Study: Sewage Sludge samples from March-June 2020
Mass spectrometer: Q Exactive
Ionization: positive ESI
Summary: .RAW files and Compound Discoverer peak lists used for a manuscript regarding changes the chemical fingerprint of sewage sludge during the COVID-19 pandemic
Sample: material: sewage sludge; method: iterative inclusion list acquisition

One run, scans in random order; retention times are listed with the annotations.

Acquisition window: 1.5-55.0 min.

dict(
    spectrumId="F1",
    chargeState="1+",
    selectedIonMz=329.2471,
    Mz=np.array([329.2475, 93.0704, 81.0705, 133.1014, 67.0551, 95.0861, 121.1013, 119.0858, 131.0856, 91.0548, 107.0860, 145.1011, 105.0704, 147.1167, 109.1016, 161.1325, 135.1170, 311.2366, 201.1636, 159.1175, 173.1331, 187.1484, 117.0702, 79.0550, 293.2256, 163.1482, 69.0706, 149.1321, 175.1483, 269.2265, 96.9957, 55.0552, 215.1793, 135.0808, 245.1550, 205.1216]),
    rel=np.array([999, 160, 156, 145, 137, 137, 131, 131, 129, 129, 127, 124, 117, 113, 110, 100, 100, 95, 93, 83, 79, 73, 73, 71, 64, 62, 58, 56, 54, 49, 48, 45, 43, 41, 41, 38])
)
Composition C22H33O2+; not identified further. Class: Fatty Acyls. RT = 41.5 min.
Peak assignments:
- 329.2475 precursor
- 269.2265 C20H29+
- 245.1550 C16H21O2+
- 215.1793 C16H23+
- 201.1636 C15H21+
- 187.1484 C14H19+
- 175.1483 C13H19+
- 173.1331 C13H17+
- 163.1482 C12H19+
- 161.1325 C12H17+
- 159.1175 C12H15+
- 149.1321 C11H17+
- 147.1167 C11H15+
- 145.1011 C11H13+
- 135.1170 C10H15+
- 135.0808 C9H11O+
- 133.1014 C10H13+
- 131.0856 C10H11+
- 121.1013 C9H13+
- 119.0858 C9H11+
- 117.0702 C9H9+
- 109.1016 C8H13+
- 107.0860 C8H11+
- 105.0704 C8H9+
- 95.0861 C7H11+
- 93.0704 C7H9+
- 91.0548 C7H7+
- 81.0705 C6H9+
- 79.0550 C6H7+
- 69.0706 C5H9+
- 67.0551 C5H7+
- 55.0552 C4H7+

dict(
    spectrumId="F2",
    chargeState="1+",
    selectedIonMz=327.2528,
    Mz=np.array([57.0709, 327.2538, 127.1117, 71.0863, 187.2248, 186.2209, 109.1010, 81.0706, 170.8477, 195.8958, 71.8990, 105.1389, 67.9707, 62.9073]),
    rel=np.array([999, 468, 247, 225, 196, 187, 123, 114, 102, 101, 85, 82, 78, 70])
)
Composition C19H35O4+; not identified further. RT = 40.5 min.
Peak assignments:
- 327.2538 precursor
- 127.1117 C8H15O+
- 109.1010 C8H13+
- 81.0706 C6H9+
- 71.0863 C5H11+
- 57.0709 C4H9+

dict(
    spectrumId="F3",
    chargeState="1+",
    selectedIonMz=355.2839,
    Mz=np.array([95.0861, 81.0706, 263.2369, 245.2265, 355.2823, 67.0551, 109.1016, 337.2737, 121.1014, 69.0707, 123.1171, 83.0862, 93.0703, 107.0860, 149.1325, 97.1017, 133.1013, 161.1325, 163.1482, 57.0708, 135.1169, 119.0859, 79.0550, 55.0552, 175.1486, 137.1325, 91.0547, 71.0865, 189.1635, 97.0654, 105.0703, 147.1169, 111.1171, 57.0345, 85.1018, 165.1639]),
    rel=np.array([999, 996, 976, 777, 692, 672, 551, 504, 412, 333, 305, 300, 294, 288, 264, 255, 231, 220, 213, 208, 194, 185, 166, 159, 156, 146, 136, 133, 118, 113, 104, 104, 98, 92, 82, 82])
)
C21H38O4, seen as [M+H]+: MG 18:2. RT = 40.4 min.
Peak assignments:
- 355.2823 precursor
- 245.2265 C18H29+
- 175.1486 C13H19+
- 165.1639 C12H21+
- 163.1482 C12H19+
- 161.1325 C12H17+
- 149.1325 C11H17+
- 147.1169 C11H15+
- 137.1325 C10H17+
- 135.1169 C10H15+
- 133.1013 C10H13+
- 123.1171 C9H15+
- 121.1014 C9H13+
- 119.0859 C9H11+
- 111.1171 C8H15+
- 109.1016 C8H13+
- 107.0860 C8H11+
- 105.0703 C8H9+
- 97.1017 C7H13+
- 97.0654 C6H9O+
- 95.0861 C7H11+
- 93.0703 C7H9+
- 91.0547 C7H7+
- 85.1018 C6H13+
- 83.0862 C6H11+
- 81.0706 C6H9+
- 79.0550 C6H7+

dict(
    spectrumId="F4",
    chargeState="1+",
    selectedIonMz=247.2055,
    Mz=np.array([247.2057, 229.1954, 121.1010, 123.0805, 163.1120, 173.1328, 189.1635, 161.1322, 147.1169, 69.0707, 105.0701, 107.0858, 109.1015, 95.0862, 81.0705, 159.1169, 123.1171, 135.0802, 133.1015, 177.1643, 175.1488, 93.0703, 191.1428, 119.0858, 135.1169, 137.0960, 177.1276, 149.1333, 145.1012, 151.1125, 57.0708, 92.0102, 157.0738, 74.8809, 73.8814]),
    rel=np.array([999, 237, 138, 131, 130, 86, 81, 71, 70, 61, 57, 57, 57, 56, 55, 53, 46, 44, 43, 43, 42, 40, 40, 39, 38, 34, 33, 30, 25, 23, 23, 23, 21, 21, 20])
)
Composition C17H27O+; not identified further. RT = 40.9 min.
Peak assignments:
- 247.2057 precursor
- 229.1954 C17H25+
- 191.1428 C13H19O+
- 177.1643 C13H21+
- 177.1276 C12H17O+
- 175.1488 C13H19+
- 173.1328 C13H17+
- 163.1120 C11H15O+
- 161.1322 C12H17+
- 159.1169 C12H15+
- 151.1125 C10H15O+
- 149.1333 C11H17+
- 147.1169 C11H15+
- 145.1012 C11H13+
- 137.0960 C9H13O+
- 135.1169 C10H15+
- 135.0802 C9H11O+
- 133.1015 C10H13+
- 123.1171 C9H15+
- 123.0805 C8H11O+
- 121.1010 C9H13+
- 119.0858 C9H11+
- 109.1015 C8H13+
- 107.0858 C8H11+
- 105.0701 C8H9+
- 95.0862 C7H11+
- 93.0703 C7H9+
- 81.0705 C6H9+
- 69.0707 C5H9+
- 57.0708 C4H9+
Chance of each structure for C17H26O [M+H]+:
- Acetylcedrene, CC(=O)C1=C(C)C2CC3(C1)C(C)CCC3C2(C)C: 0.09
- C=C1CCC23CC1C(C)(C)C2C(C(C)=O)CC3C: 0.04
- other: 0.87

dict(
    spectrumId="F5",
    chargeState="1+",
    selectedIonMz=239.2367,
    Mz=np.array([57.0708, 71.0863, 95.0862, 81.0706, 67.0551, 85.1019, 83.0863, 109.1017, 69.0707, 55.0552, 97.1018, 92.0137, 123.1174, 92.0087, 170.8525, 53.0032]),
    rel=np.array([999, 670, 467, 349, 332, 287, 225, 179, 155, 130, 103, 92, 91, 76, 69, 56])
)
Composition C16H31O+; not identified further. Class: Fatty Acyls. RT = 41.8 min.
Peak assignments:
- 123.1174 C9H15+
- 109.1017 C8H13+
- 97.1018 C7H13+
- 95.0862 C7H11+
- 85.1019 C6H13+
- 83.0863 C6H11+
- 81.0706 C6H9+
- 71.0863 C5H11+
- 69.0707 C5H9+
- 67.0551 C5H7+
- 57.0708 C4H9+
- 55.0552 C4H7+

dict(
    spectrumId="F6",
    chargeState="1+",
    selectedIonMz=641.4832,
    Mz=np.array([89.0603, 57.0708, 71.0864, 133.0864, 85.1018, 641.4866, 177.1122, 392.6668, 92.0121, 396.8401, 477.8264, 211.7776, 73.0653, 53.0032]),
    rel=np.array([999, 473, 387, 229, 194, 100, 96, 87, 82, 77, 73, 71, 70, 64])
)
Likely formula C33H68O11 ([M+H]+, ion C33H69O11+). RT = 40.8 min.
Peak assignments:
- 641.4866 precursor
- 177.1122 C8H17O4+
- 133.0864 C6H13O3+
- 89.0603 C4H9O2+
- 85.1018 C6H13+
- 73.0653 C4H9O+
- 71.0864 C5H11+
- 57.0708 C4H9+
- 53.0032 C3HO+
Chance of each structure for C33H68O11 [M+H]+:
- C13-Alcohol-10-ethoxylate, CCCCCCCCCCCCCOCCOCCOCCOCCOCCOCCOCCOCCOCCOCCO: 0.30
- CC(C)CCCCCCCCCCOCCOCCOCCOCCOCCOCCOCCOCCOCCOCCO: 0.07
- other: 0.63

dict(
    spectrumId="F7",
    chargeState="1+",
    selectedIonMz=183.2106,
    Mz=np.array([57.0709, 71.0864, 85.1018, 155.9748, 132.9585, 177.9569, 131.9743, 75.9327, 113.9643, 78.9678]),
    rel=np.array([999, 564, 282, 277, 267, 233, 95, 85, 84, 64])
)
Composition C13H27+; not identified further. RT = 41.4 min.
Peak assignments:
- 85.1018 C6H13+
- 71.0864 C5H11+
- 57.0709 C4H9+
